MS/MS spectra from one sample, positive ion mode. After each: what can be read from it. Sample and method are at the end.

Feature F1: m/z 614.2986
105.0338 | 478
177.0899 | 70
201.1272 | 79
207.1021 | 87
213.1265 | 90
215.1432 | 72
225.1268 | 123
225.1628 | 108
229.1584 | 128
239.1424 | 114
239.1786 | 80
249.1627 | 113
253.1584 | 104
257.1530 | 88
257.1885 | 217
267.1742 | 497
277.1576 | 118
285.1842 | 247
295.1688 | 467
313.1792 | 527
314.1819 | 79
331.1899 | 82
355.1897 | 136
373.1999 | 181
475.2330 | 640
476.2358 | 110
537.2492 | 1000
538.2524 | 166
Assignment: C33H44NO10+; most likely C33H40O10 as [M+NH4]+. No structure assigned. Likely class: Prenol lipids. Retention time: 475 s.
Peak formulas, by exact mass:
  537.2492: C31H37O8+
  475.2330: C26H35O8+
  373.1999: C22H29O5+
  355.1897: C22H27O4+
  331.1899: C20H27O4+
  313.1792: C20H25O3+
  295.1688: C20H23O2+
  285.1842: C19H25O2+
  277.1576: C20H21O+
  267.1742: C19H23O+
  257.1885: C18H25O+
  257.1530: C17H21O2+
  253.1584: C18H21O+
  249.1627: C19H21+
  239.1786: C18H23+
  239.1424: C17H19O+
  229.1584: C16H21O+
  225.1628: C17H21+
  225.1268: C16H17O+
  215.1432: C15H19O+
  213.1265: C15H17O+
  207.1021: C12H15O3+
  201.1272: C14H17O+
  177.0899: C11H13O2+
  105.0338: C7H5O+

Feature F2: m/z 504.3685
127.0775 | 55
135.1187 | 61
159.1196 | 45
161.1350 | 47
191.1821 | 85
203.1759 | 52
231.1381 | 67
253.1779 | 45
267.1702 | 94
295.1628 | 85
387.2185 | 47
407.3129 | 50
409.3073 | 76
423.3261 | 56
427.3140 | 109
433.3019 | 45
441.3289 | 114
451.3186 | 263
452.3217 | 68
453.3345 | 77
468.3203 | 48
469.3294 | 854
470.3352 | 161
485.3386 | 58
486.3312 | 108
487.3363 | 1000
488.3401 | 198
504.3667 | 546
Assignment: C30H50NO5+; most likely C30H46O5 as [M+NH4]+. No structure assigned. Retention time: 484 s.
Peak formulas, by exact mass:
  504.3667: C30H50NO5+ precursor
  487.3363: C30H47O5+
  469.3294: C30H45O4+
  451.3186: C30H43O3+
  423.3261: C29H43O2+
  409.3073: C28H41O2+
  407.3129: C25H43O4+
  253.1779: C15H25O3+
  231.1381: C15H19O2+

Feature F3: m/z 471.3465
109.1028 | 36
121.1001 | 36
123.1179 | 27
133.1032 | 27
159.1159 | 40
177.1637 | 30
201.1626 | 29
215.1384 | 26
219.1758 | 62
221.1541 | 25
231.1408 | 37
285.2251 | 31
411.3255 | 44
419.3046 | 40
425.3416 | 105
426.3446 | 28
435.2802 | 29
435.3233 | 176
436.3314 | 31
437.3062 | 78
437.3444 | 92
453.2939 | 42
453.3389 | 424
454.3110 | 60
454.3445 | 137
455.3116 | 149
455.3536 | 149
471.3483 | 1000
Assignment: Composition C30H47O4+; not identified further. Retention time: 494 s.
Peak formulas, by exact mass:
  471.3483: C30H47O4+ precursor
  455.3116: C29H43O4+
  453.3389: C30H45O3+
  437.3062: C29H41O3+
  435.3233: C30H43O2+
  425.3416: C29H45O2+
  411.3255: C28H43O2+
  221.1541: C14H21O2+
  219.1758: C15H23O+
  201.1626: C15H21+
  177.1637: C13H21+
  159.1159: C12H15+
  109.1028: C8H13+

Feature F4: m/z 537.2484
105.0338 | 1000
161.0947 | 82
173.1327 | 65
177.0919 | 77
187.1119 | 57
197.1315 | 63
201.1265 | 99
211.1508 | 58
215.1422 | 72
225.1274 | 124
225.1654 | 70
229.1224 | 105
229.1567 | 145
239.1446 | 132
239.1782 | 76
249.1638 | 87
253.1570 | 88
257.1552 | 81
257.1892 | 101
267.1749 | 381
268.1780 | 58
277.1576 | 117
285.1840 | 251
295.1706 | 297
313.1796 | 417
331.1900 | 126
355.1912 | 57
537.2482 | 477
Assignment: Composition C31H37O8+; not identified further. Retention time: 484 s.
Peak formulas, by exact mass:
  537.2482: C31H37O8+ precursor
  355.1912: C22H27O4+
  331.1900: C20H27O4+
  313.1796: C20H25O3+
  295.1706: C20H23O2+
  285.1840: C19H25O2+
  277.1576: C20H21O+
  267.1749: C19H23O+
  257.1892: C18H25O+
  257.1552: C17H21O2+
  253.1570: C18H21O+
  249.1638: C19H21+
  239.1782: C18H23+
  239.1446: C17H19O+
  229.1567: C16H21O+
  229.1224: C15H17O2+
  225.1654: C17H21+
  225.1274: C16H17O+
  215.1422: C15H19O+
  201.1265: C14H17O+
  197.1315: C15H17+
  187.1119: C13H15O+
  177.0919: C11H13O2+
  173.1327: C13H17+
  161.0947: C11H13O+
  105.0338: C7H5O+

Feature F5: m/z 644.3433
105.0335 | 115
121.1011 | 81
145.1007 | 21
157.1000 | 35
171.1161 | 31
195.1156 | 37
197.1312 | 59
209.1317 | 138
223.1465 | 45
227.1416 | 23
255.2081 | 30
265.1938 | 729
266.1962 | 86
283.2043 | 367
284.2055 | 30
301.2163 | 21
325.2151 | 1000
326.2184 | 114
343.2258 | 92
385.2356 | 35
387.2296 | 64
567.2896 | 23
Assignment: C35H50NO10+; most likely C35H46O10 as [M+NH4]+. No structure assigned. Retention time: 506 s.
Peak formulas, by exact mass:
  387.2296: C27H31O2+
  343.2258: C22H31O3+
  325.2151: C22H29O2+
  283.2043: C20H27O+
  265.1938: C20H25+
  223.1465: C17H19+
  209.1317: C16H17+
  197.1312: C15H17+
  105.0335: C7H5O+

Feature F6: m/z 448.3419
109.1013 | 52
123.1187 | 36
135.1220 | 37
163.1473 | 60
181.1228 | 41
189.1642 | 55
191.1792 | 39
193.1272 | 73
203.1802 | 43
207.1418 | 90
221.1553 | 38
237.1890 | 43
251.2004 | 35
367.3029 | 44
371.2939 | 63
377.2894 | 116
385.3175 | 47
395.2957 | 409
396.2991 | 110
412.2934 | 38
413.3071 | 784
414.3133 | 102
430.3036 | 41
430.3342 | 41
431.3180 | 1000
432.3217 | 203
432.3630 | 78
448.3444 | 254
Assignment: Composition C27H46NO4+; not identified further. Retention time: 490 s.
Peak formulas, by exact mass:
  448.3444: C27H46NO4+ precursor
  431.3180: C27H43O4+
  430.3342: C27H44NO3+
  413.3071: C27H41O3+
  395.2957: C27H39O2+
  371.2939: C25H39O2+
  367.3029: C26H39O+
  181.1228: C11H17O2+
  109.1013: C8H13+

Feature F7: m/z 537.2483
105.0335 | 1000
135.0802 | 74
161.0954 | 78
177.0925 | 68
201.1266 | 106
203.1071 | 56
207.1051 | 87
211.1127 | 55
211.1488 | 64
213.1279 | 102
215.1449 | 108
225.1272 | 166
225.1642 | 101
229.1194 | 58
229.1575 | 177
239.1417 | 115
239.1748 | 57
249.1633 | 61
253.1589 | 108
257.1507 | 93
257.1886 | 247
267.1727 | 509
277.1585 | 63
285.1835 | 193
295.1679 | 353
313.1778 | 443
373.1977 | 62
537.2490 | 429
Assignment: Composition C31H37O8+; not identified further. Retention time: 476 s.
Peak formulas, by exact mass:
  537.2490: C31H37O8+ precursor
  313.1778: C20H25O3+
  295.1679: C20H23O2+
  285.1835: C19H25O2+
  277.1585: C20H21O+
  267.1727: C19H23O+
  257.1886: C18H25O+
  257.1507: C17H21O2+
  253.1589: C18H21O+
  249.1633: C19H21+
  239.1417: C17H19O+
  229.1575: C16H21O+
  229.1194: C15H17O2+
  225.1642: C17H21+
  225.1272: C16H17O+
  215.1449: C15H19O+
  213.1279: C15H17O+
  211.1488: C16H19+
  211.1127: C15H15O+
  203.1071: C13H15O2+
  201.1266: C14H17O+
  177.0925: C11H13O2+
  161.0954: C11H13O+
  135.0802: C9H11O+
  105.0335: C7H5O+

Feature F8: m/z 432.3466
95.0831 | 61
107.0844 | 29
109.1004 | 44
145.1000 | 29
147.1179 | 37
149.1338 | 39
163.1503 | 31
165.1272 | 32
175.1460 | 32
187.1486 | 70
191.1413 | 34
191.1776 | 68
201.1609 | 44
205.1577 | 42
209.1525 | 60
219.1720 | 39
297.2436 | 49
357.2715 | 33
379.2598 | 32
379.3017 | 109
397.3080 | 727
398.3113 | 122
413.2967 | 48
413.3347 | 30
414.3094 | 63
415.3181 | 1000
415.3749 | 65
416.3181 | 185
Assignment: Composition C27H46NO3+; not identified further. Likely class: Steroids and steroid derivatives. Retention time: 480 s.
Peak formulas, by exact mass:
  416.3181: C26H42NO3+
  415.3181: C27H43O3+
  397.3080: C27H41O2+
  379.3017: C27H39O+
  297.2436: C18H33O3+
  209.1525: C13H21O2+
  205.1577: C14H21O+
  187.1486: C14H19+
  109.1004: C8H13+

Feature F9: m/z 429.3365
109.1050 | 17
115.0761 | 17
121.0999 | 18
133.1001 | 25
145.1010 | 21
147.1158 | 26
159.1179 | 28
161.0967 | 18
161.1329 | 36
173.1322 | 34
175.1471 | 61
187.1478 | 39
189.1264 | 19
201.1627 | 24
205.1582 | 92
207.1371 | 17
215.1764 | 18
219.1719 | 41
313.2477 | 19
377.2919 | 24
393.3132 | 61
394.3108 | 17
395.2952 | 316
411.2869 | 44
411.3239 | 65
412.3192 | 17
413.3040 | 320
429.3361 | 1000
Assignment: Ion formula probably C28H45O3+. Retention time: 503 s.
Peak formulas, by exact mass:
  429.3361: C28H45O3+ precursor
  413.3040: C27H41O3+
  411.3239: C28H43O2+
  395.2952: C27H39O2+
  393.3132: C28H41O+
  219.1719: C15H23O+
  215.1764: C16H23+
  207.1371: C13H19O2+
  205.1582: C14H21O+
  201.1627: C15H21+
  189.1264: C13H17O+
  187.1478: C14H19+
  175.1471: C13H19+
  173.1322: C13H17+
  161.0967: C11H13O+
  159.1179: C12H15+
  147.1158: C11H15+
  145.1010: C11H13+
  133.1001: C10H13+
  115.0761: C6H11O2+

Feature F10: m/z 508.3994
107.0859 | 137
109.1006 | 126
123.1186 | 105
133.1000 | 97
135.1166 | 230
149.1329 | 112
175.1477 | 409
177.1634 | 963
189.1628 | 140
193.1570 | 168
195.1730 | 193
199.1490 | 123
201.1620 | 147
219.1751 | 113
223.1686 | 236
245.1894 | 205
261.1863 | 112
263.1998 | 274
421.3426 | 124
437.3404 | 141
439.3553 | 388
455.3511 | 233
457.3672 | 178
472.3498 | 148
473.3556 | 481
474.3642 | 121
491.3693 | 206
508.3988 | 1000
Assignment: C30H54NO5+; most likely C30H50O5 as [M+NH4]+. No structure assigned. Retention time: 503 s.
Peak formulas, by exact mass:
  508.3988: C30H54NO5+ precursor
  491.3693: C30H51O5+
  455.3511: C30H47O3+
  437.3404: C30H45O2+
  263.1998: C17H27O2+
  261.1863: C17H25O2+
  245.1894: C17H25O+
  223.1686: C14H23O2+
  219.1751: C15H23O+
  201.1620: C15H21+
  199.1490: C15H19+
  195.1730: C13H23O+
  193.1570: C13H21O+
  177.1634: C13H21+
  175.1477: C13H19+
  133.1000: C10H13+
  109.1006: C8H13+
  107.0859: C8H11+

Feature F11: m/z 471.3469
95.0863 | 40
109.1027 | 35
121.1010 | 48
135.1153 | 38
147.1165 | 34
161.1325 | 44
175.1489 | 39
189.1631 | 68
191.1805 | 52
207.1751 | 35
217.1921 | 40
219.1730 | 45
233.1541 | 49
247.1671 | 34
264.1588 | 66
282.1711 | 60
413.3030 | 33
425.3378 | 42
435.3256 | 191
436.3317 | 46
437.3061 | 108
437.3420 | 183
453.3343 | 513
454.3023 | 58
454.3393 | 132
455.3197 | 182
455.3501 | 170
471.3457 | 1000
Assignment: Composition C30H47O4+; not identified further. Retention time: 478 s.
Peak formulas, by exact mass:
  471.3457: C30H47O4+ precursor
  455.3197: C29H43O4+
  453.3343: C30H45O3+
  437.3061: C29H41O3+
  435.3256: C30H43O2+
  425.3378: C29H45O2+
  413.3030: C27H41O3+
  247.1671: C16H23O2+
  233.1541: C15H21O2+
  219.1730: C15H23O+
  217.1921: C16H25+
  207.1751: C14H23O+
  175.1489: C13H19+
  147.1165: C11H15+
  109.1027: C8H13+
  95.0863: C7H11+

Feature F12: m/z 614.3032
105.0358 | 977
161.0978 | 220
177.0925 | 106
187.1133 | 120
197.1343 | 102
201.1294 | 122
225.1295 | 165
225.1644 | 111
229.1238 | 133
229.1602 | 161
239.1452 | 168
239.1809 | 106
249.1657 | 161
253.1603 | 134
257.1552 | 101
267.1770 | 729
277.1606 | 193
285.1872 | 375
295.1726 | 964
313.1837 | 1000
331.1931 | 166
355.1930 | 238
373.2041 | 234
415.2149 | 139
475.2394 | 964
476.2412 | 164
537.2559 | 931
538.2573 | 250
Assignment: Composition C33H44NO10+; not identified further. Likely class: Prenol lipids. Retention time: 487 s.
Peak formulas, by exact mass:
  313.1837: C13H29O8+
  295.1726: C13H27O7+
  285.1872: C19H25O2+
  277.1606: C20H21O+
  257.1552: C17H21O2+
  253.1603: C18H21O+
  249.1657: C19H21+
  239.1809: C18H23+
  239.1452: C17H19O+
  229.1602: C16H21O+
  229.1238: C15H17O2+
  225.1644: C17H21+
  225.1295: C16H17O+
  197.1343: C15H17+
  187.1133: C13H15O+
  177.0925: C11H13O2+

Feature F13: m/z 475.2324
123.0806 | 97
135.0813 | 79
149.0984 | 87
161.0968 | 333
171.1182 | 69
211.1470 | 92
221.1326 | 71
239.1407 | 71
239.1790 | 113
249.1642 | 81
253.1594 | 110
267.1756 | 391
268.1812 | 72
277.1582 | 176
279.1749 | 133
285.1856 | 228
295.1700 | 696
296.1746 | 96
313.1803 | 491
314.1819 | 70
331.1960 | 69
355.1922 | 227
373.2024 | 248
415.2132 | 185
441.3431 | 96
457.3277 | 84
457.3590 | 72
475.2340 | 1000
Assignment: Composition C26H35O8+; not identified further. Likely class: Prenol lipids. Retention time: 485 s.
Peak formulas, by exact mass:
  475.2340: C26H35O8+ precursor
  415.2132: C24H31O6+
  373.2024: C22H29O5+
  355.1922: C22H27O4+
  313.1803: C20H25O3+
  295.1700: C20H23O2+
  285.1856: C19H25O2+
  279.1749: C20H23O+
  277.1582: C20H21O+
  267.1756: C19H23O+
  253.1594: C18H21O+
  249.1642: C19H21+
  239.1790: C18H23+
  239.1407: C17H19O+
  221.1326: C17H17+
  211.1470: C16H19+
  171.1182: C13H15+
  161.0968: C11H13O+
  135.0813: C9H11O+
  123.0806: C8H11O+

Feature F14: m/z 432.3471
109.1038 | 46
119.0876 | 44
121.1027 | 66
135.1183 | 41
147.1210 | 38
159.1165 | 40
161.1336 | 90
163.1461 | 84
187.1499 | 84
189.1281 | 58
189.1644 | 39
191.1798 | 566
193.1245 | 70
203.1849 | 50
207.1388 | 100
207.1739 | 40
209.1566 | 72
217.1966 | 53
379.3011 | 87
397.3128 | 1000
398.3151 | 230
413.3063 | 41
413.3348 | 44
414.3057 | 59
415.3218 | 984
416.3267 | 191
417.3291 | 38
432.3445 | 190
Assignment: Composition C27H46NO3+; not identified further. Retention time: 489 s.
Peak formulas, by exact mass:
  432.3445: C27H46NO3+ precursor
  415.3218: C27H43O3+
  397.3128: C27H41O2+
  379.3011: C27H39O+
  217.1966: C16H25+
  207.1739: C14H23O+
  207.1388: C13H19O2+
  189.1281: C13H17O+
  187.1499: C14H19+
  159.1165: C12H15+

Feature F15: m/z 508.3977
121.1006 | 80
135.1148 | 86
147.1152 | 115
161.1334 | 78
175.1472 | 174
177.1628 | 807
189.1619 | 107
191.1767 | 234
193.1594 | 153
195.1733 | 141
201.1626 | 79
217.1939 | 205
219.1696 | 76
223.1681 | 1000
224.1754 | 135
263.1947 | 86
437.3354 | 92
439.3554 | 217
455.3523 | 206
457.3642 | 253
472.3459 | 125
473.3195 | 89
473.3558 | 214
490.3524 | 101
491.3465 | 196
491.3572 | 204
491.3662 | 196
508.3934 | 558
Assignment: C30H54NO5+; most likely C30H50O5 as [M+NH4]+. No structure assigned. Retention time: 483 s.
Peak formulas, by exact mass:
  508.3934: C30H54NO5+ precursor
  455.3523: C30H47O3+
  437.3354: C30H45O2+
  223.1681: C14H23O2+
  217.1939: C16H25+
  201.1626: C15H21+
  195.1733: C13H23O+
  193.1594: C13H21O+
  177.1628: C13H21+
  175.1472: C13H19+
  147.1152: C11H15+

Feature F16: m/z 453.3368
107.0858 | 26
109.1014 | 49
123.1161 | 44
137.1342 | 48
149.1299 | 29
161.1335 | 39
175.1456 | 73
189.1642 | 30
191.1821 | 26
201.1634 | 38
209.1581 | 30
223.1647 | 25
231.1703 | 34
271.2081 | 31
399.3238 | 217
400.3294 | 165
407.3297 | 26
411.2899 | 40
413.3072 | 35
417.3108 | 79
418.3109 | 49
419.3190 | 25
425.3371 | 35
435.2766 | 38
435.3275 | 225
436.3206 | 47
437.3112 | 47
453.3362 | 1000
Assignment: Composition C30H45O3+; not identified further. Retention time: 506 s.
Peak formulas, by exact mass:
  453.3362: C30H45O3+ precursor
  435.3275: C30H43O2+
  425.3371: C29H45O2+
  417.3108: C30H41O+
  413.3072: C27H41O3+
  411.2899: C27H39O3+
  407.3297: C29H43O+
  399.3238: C27H43O2+
  271.2081: C19H27O+
  201.1634: C15H21+
  109.1014: C8H13+
  107.0858: C8H11+

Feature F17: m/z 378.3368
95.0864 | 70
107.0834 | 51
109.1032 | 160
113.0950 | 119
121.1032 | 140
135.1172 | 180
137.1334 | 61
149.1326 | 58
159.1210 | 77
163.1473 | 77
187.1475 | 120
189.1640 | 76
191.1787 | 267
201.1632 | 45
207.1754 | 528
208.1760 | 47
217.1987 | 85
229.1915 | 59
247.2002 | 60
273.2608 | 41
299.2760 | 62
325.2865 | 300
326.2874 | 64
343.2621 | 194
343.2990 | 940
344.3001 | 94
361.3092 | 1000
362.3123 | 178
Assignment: C24H44NO2+; most likely C24H40O2 as [M+NH4]+. No structure assigned. Likely class: Steroids and steroid derivatives. Retention time: 497 s.
Peak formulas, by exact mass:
  361.3092: C24H41O2+
  343.2990: C24H39O+
  325.2865: C24H37+
  299.2760: C22H35+
  207.1754: C14H23O+
  201.1632: C15H21+
  187.1475: C14H19+
  137.1334: C10H17+
  113.0950: C7H13O+
  95.0864: C7H11+
Possible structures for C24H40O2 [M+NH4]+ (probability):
  Aglaiabbreviatin C, CC(=O)C1CCC2(C)C1CCC1C3(C)CCC(O)C(C)(C)C3CCC12C (0.14)
  none of these (0.86)

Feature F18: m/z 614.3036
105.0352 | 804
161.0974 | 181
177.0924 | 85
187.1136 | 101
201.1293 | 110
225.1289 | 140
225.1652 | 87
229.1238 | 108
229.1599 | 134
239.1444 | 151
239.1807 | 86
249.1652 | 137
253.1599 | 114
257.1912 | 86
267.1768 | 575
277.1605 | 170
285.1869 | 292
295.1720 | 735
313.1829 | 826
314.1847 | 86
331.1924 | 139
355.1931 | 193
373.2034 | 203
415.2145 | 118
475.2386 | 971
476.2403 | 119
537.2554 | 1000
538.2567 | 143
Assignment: Composition C33H44NO10+; not identified further. Likely class: Prenol lipids. Retention time: 488 s.
Peak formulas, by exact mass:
  285.1869: C19H25O2+
  277.1605: C20H21O+
  257.1912: C18H25O+
  253.1599: C18H21O+
  249.1652: C19H21+
  239.1807: C18H23+
  239.1444: C17H19O+
  229.1599: C16H21O+
  229.1238: C15H17O2+
  225.1652: C17H21+
  225.1289: C16H17O+
  201.1293: C14H17O+
  187.1136: C13H15O+
  177.0924: C11H13O2+
  161.0974: C11H13O+

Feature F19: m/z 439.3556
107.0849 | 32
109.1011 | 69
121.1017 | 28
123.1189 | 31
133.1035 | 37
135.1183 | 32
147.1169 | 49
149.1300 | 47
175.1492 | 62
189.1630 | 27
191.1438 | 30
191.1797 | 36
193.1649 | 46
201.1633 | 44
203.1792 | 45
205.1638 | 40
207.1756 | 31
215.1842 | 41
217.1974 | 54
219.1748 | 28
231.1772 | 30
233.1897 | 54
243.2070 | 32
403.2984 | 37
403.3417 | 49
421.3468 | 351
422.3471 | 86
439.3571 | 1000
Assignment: Composition C30H47O2+; not identified further. Retention time: 496 s.
Peak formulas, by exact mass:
  439.3571: C30H47O2+ precursor
  421.3468: C30H45O+
  233.1897: C16H25O+
  219.1748: C15H23O+
  207.1756: C14H23O+
  201.1633: C15H21+
  191.1438: C13H19O+
  175.1492: C13H19+
  147.1169: C11H15+
  109.1011: C8H13+
  107.0849: C8H11+

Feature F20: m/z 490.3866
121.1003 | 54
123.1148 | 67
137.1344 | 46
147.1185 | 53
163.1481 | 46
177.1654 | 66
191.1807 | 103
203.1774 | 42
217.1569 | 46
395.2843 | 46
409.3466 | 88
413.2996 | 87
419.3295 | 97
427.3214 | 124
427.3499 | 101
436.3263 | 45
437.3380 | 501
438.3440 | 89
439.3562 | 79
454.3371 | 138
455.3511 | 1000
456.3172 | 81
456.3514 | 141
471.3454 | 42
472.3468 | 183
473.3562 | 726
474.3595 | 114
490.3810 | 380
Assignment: C30H52NO4+; most likely C30H48O4 as [M+NH4]+. No structure assigned. Retention time: 481 s.
Peak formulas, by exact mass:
  473.3562: C30H49O4+
  456.3514: C29H46NO3+
  455.3511: C30H47O3+
  437.3380: C30H45O2+
  427.3214: C28H43O3+
  419.3295: C30H43O+
  413.2996: C27H41O3+
  409.3466: C29H45O+
  217.1569: C15H21O+
  177.1654: C13H21+

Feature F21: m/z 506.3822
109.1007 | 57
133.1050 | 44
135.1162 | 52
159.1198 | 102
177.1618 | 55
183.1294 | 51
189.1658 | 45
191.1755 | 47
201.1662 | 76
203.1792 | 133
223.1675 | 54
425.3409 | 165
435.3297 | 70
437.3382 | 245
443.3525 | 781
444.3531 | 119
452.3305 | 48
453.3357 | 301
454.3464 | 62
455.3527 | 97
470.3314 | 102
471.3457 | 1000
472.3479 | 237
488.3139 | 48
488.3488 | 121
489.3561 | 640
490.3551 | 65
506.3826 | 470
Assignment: C30H52NO5+; most likely C30H48O5 as [M+NH4]+. No structure assigned. Retention time: 477 s.
Peak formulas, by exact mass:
  506.3826: C30H52NO5+ precursor
  490.3551: C29H48NO5+
  489.3561: C30H49O5+
  471.3457: C30H47O4+
  454.3464: C26H48NO5+
  453.3357: C30H45O3+
  443.3525: C29H47O3+
  435.3297: C30H43O2+
  425.3409: C29H45O2+
  223.1675: C14H23O2+
  177.1618: C13H21+
  109.1007: C8H13+

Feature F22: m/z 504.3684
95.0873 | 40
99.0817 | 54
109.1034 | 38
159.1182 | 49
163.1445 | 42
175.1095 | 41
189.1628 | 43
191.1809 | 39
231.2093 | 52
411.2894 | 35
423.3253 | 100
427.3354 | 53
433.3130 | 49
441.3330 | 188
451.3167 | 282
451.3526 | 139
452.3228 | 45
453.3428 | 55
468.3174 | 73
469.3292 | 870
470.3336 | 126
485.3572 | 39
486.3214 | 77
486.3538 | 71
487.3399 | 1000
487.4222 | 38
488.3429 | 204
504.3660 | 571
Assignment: C30H50NO5+; most likely C30H46O5 as [M+NH4]+. No structure assigned. Retention time: 504 s.
Peak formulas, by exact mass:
  504.3660: C30H50NO5+ precursor
  487.3399: C30H47O5+
  486.3538: C30H48NO4+
  469.3292: C30H45O4+
  451.3167: C30H43O3+
  441.3330: C29H45O3+
  433.3130: C30H41O2+
  423.3253: C29H43O2+
  231.2093: C17H27+
  175.1095: C12H15O+
  159.1182: C12H15+
  99.0817: C6H11O+

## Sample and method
Source given for the study: eudicotyledons
Mass spectrometer: Maxis II q-TOF
Preparation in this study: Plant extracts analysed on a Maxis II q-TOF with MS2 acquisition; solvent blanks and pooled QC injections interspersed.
Title: Various plant parts
Tags: Euphorbia, LC-MS
Repository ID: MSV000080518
